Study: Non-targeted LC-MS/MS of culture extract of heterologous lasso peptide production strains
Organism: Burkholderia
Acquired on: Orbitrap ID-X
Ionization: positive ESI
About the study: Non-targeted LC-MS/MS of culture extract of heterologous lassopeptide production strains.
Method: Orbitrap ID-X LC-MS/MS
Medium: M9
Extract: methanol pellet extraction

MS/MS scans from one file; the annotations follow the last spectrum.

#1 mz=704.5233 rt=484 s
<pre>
81.0710 100,
83.0867 66,
95.0869 146,
97.1028 41,
109.1027 66,
121.1031 32,
123.1188 37,
135.1190 43,
294.2855 43,
563.5148 1000 [C33H72O4P+]
</pre>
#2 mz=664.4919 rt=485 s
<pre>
81.0694 108 [C6H9+],
95.0850 138 [C7H11+],
109.1008 68 [C8H13+],
123.1166 30,
268.2650 50,
523.4713 1000 [C33H63O4+]
</pre>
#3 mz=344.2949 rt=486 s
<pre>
89.0593 51,
91.0541 1000 [C7H7+],
252.2330 263 [C16H30NO+ (C7H8 lost)],
344.2960 339 [C23H38NO+ precursor]
</pre>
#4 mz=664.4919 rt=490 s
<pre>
81.0695 120 [C6H9+],
83.0853 38,
85.1006 41 [C6H13+],
95.0851 171 [C7H11+],
109.1009 94 [C8H13+],
123.1171 42 [C9H15+],
268.2628 35,
299.2584 43 [C18H35O3+],
523.4714 1000 [C33H63O4+],
523.5384 33,
544.6964 40
</pre>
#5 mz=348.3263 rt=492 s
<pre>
91.0541 1000 [C7H7+],
256.2635 292 [C16H34NO+ (C7H8 lost)],
348.3257 375 [C23H42NO+ precursor]
</pre>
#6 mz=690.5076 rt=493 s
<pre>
81.0697 135 [C6H9+],
83.0854 75 [C6H11+],
95.0856 109 [C7H11+],
97.1009 55 [C7H13+],
106.9827 44,
109.1008 52 [C8H13+],
169.9655 39,
228.9802 41,
313.2718 59,
339.7823 45,
402.8976 42,
551.5032 1000 [C35H67O4+]
</pre>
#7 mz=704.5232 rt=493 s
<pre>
81.0710 118,
83.0867 62,
95.0869 139,
97.1026 42,
109.1027 71,
121.1030 44,
135.1190 38,
294.2858 38,
563.5148 1000 [C33H72O4P+]
</pre>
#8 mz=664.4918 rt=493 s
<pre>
81.0695 103 [C6H9+],
83.0855 46 [C6H11+],
85.1009 39,
95.0851 129 [C7H11+],
109.1009 89 [C8H13+],
111.1164 33,
123.1164 52 [C9H15+],
268.2637 61 [C17H34NO+],
523.3805 47,
523.4710 1000 [C33H63O4+],
549.4926 32
</pre>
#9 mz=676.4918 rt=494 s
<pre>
81.0700 101 [C6H9+],
85.1009 84 [C6H13+],
95.0851 132 [C7H11+],
134.1048 49,
290.8106 50,
535.4736 1000 [C34H63O4+],
535.5615 83
</pre>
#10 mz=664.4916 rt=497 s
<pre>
81.0696 119 [C6H9+],
83.0854 47 [C6H11+],
85.1008 31,
95.0852 172 [C7H11+],
97.1008 39,
109.1008 106 [C8H13+],
123.1166 57 [C9H15+],
268.2641 49 [C17H34NO+],
523.3802 31,
523.4715 1000 [C33H63O4+]
</pre>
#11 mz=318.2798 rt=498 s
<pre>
58.0650 60 [C3H8N+],
67.0540 68 [C5H7+],
84.0807 120 [C5H10N+],
91.0541 862 [C7H7+],
109.1011 83 [C8H13+],
127.1118 59 [C8H15O+],
136.1117 46 [C9H14N+],
183.1747 1000 [C12H23O+],
190.0670 35,
226.2172 86 [C14H28NO+ (C7H8 lost)],
318.2806 210 [C21H36NO+ precursor]
</pre>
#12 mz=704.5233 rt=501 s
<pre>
81.0710 126,
83.0866 70,
95.0868 146,
97.1026 37,
109.1028 72,
121.1030 45,
123.1187 34,
135.1190 37,
137.1346 31,
294.2859 37,
563.5145 1000 [C33H72O4P+]
</pre>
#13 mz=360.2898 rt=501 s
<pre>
69.0696 56 [C5H9+],
71.0489 139 [C4H7O+],
81.0696 114 [C6H9+],
91.0539 414 [C7H7+],
95.0852 56 [C7H11+],
98.0598 206 [C5H8NO+],
99.0437 120 [C5H7O2+],
105.0696 77 [C8H9+],
110.0961 150 [C7H12N+],
119.0852 66 [C9H11+],
128.1068 126 [C7H14NO+],
131.0854 88 [C10H11+],
133.1008 63 [C10H13+],
143.0853 55 [C11H11+],
145.1010 265 [C11H13+],
147.1165 67 [C11H15+],
154.0861 219 [C8H12NO2+],
157.1009 68 [C12H13+],
159.1166 368 [C12H15+],
180.1379 54 [C11H18NO+],
185.1324 91 [C14H17+],
203.1431 84 [C14H19O+],
207.1745 63 [C14H23O+],
220.1700 84 [C14H22NO+],
225.1851 1000 [C14H25O2+],
268.2274 57 [C16H30NO2+ (C7H8 lost)],
300.1963 109,
360.2897 127 [C23H38NO2+ precursor]
</pre>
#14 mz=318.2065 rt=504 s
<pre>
70.0654 68 [C4H8N+],
79.0542 81 [C6H7+],
81.0704 178 [C6H9+],
88.0761 76 [C4H10NO+],
91.0546 96 [C7H7+],
93.0704 194 [C7H9+],
95.0859 107 [C7H11+],
98.0606 1000 [C5H8NO+],
99.0442 85 [C5H7O2+],
105.0703 128 [C8H9+],
107.0862 285 [C8H11+],
109.0651 77 [C7H9O+],
110.0968 69 [C7H12N+],
119.0863 163 [C9H11+],
121.1021 130 [C9H13+],
128.1071 68 [C7H14NO+],
133.1019 138 [C10H13+],
135.1172 72 [C10H15+],
143.0858 77 [C11H11+],
145.1021 269,
149.0968 95 [C10H13O+],
159.1178 179,
161.1337 90,
185.1338 134,
203.1451 106,
220.1715 141,
256.2663 162,
318.2098 219 [C19H28NO3+ precursor]
</pre>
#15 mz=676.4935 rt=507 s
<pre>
81.0697 129 [C6H9+],
83.0853 55 [C6H11+],
95.0853 122 [C7H11+],
109.1013 67 [C8H13+],
123.1180 39,
125.9154 35,
135.1169 57 [C10H15+],
381.7691 34,
459.9221 40,
535.4741 1000 [C34H63O4+]
</pre>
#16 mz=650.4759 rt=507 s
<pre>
81.0698 139 [C6H9+],
85.1007 46 [C6H13+],
95.0854 195 [C7H11+],
109.1013 105 [C8H13+],
466.8335 39,
509.4581 1000 [C32H61O4+],
535.4718 42
</pre>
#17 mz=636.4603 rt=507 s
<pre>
95.0854 125 [C7H11+],
109.1008 74 [C8H13+],
116.9756 51,
285.2418 62 [C17H33O3+],
438.6531 60,
495.4427 1000 [C31H59O4+],
626.8738 57
</pre>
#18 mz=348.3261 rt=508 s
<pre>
91.0541 1000 [C7H7+],
92.0575 72,
240.2692 52 [C16H34N+],
256.2639 262 [C16H34NO+ (C7H8 lost)],
348.3265 404 [C23H42NO+ precursor]
</pre>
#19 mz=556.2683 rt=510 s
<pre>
81.0336 54 [C5H5O+],
81.0698 68 [C6H9+],
93.0698 73 [C7H9+],
95.0855 53 [C7H11+],
98.0600 509 [C5H8NO+],
99.0439 68 [C5H7O2+],
107.0855 59 [C8H11+],
110.0964 181 [C7H12N+],
119.0855 63 [C9H11+],
128.1070 226 [C7H14NO+],
129.0101 62 [C6H6ClO+],
145.0050 108 [C6H6ClO2+],
145.1013 81 [C11H13+],
147.1171 61 [C11H15+],
154.0863 356 [C8H12NO2+],
157.1014 56 [C12H13+],
159.1168 116 [C12H15+],
161.1326 78 [C12H17+],
180.1385 179 [C11H18NO+],
185.1326 86 [C14H17+],
208.1332 128 [C12H18NO2+],
268.1547 186 [C14H22NO4+],
316.2278 278 [C20H30NO2+],
398.2694 68 [C25H36NO3+],
442.2593 117 [C26H36NO5+],
460.2696 62 [C26H38NO6+ (C2H5ClO2 lost)],
478.2347 113 [C26H37ClNO5+ (C2H6O3 lost)],
496.2453 1000 [C26H39ClNO6+ (C2H4O2 lost)]
</pre>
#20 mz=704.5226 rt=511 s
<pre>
81.0709 109,
83.0866 58,
95.0868 141,
97.1026 48,
109.1026 72,
121.1030 34,
123.1188 33,
135.1190 35,
294.2845 38,
563.5143 1000 [C33H72O4P+]
</pre>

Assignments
1 (704.5233): Composition C38H75NO8P+; not identified further.
2 (664.4919): PE 30:0, C35H70NO8P, [M+H]+; phosphatidylethanolamine by its class-specific fragments.
3 (344.2949): Composition C23H38NO+; not identified further. (p = 1.00)
4 (664.4919): [M+H]+ of PE 30:0, C35H70NO8P (rule-based lipid annotation).
5 (348.3263): C23H42NO+; most likely C23H42NO as [M]+. No structure assigned. Class: Benzene and substituted derivatives. (p = 0.90).
Possible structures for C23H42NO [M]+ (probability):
- CCCCCCCCCCCCC(O)C[N+](C)(C)Cc1ccccc1 (in silico) (0.16)
- something else (0.84)
6 (690.5076): Composition C37H73NO8P+; not identified further. Class: Glycerophospholipids. (p = 0.99)
7 (704.5232): Composition C38H75NO8P+; not identified further. (p = 0.91)
8 (664.4918): phosphatidylethanolamine; PE 30:0; C35H70NO8P; [M+H]+.
9 (676.4918): [M+H]+ of PE 31:1, C36H70NO8P (rule-based lipid annotation). Only the total of carbons and double bonds is known.
10 (664.4916): phosphatidylethanolamine; PE 30:0; C35H70NO8P; [M+H]+.
11 (318.2798): Composition C21H36NO+; not identified further. Class: Benzene and substituted derivatives.
12 (704.5233): Composition C38H75NO8P+; not identified further. Class: Glycerophospholipids.
13 (360.2898): Composition C23H38NO2+; not identified further.
14 (318.2065): Composition C19H28NO3+; not identified further.
15 (676.4935): Fragments are those of a phosphatidylethanolamine. Mass fits PE 31:1, C36H70NO8P, as [M+H]+.
16 (650.4759): Fragments are those of a phosphatidylethanolamine. Mass fits PE 29:0, C34H68NO8P, as [M+H]+.
17 (636.4603): Level 3: PE 28:0 | C33H66NO8P | [M+H]+.
18 (348.3261): Composition C23H42NO+; not identified further. Class: Benzene and substituted derivatives. (p = 1.00)
19 (556.2683): C28H43ClNO8+; most likely C28H42ClNO8 as [M+H]+. No structure assigned.
Possible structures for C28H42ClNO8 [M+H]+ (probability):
- Spliceostatin F, CC(=O)OC(C)C=CC(=O)NC1CC(C)C(CC=C(C)C=CC2CC(O)(CCl)CC(CC(=O)O)O2)OC1C (0.18)
- something else (0.82)
20 (704.5226): Composition C38H75NO8P+; not identified further. Class: Glycerophospholipids.
